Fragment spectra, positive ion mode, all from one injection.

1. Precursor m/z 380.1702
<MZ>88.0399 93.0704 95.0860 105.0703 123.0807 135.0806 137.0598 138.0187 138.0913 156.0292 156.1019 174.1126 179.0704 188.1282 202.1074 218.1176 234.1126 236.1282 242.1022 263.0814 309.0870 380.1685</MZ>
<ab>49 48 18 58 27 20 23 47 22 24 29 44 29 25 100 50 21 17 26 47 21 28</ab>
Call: C19H26NO7+; most likely C19H25NO7 as [M+H]+. No structure assigned. Estimated probability 0.85. Observed at 10.8 min.
Peak formulas, by exact mass: 88.0399 C3H6NO2+; 93.0704 C7H9+; 95.0860 C7H11+; 105.0703 C8H9+; 123.0807 C8H11O+; 135.0806 C9H11O+; 137.0598 C8H9O2+; 138.0187 C6H4NO3+; 138.0913 C8H12NO+; 156.0292 C6H6NO4+; 156.1019 C8H14NO2+; 174.1126 C8H16NO3+; 179.0704 C10H11O3+; 188.1282 C9H18NO3+; 202.1074 C9H16NO4+; 218.1176 C13H16NO2+; 234.1126 C13H16NO3+; 236.1282 C13H18NO3+; 242.1022 C11H16NO5+; 380.1685 C19H26NO7+ precursor

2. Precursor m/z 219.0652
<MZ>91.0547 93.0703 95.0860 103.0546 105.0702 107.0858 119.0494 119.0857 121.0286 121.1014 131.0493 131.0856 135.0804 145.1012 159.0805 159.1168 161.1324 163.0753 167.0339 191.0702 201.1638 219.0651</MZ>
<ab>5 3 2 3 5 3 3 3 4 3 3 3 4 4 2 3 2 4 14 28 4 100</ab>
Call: Composition C12H11O4+; not identified further. Estimated probability 1.00. Observed at 11.0 min.
Peak formulas, by exact mass: 91.0547 C7H7+; 103.0546 C8H7+; 105.0702 C8H9+; 119.0494 C8H7O+; 119.0857 C9H11+; 121.0286 C7H5O2+; 131.0493 C9H7O+; 131.0856 C10H11+; 135.0804 C9H11O+; 163.0753 C10H11O2+; 167.0339 C8H7O4+; 191.0702 C11H11O3+; 219.0651 C12H11O4+ precursor

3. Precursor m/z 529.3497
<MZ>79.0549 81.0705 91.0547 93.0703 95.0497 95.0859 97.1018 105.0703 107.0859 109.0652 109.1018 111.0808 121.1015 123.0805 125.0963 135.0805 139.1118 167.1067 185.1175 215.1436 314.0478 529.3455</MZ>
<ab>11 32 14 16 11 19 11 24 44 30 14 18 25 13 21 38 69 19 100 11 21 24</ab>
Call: Composition C32H49O6+; not identified further. Estimated probability 0.97. Observed at 11.1 min.
Peak formulas, by exact mass: 79.0549 C6H7+; 81.0705 C6H9+; 91.0547 C7H7+; 93.0703 C7H9+; 95.0497 C6H7O+; 95.0859 C7H11+; 97.1018 C7H13+; 105.0703 C8H9+; 107.0859 C8H11+; 109.0652 C7H9O+; 109.1018 C8H13+; 111.0808 C7H11O+; 121.1015 C9H13+; 123.0805 C8H11O+; 125.0963 C8H13O+; 135.0805 C9H11O+; 139.1118 C9H15O+; 167.1067 C10H15O2+; 185.1175 C10H17O3+; 215.1436 C15H19O+

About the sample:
Organism listed for the study: Streptomyces
Instrument: Q Exactive
Sample: extract: methanol
Data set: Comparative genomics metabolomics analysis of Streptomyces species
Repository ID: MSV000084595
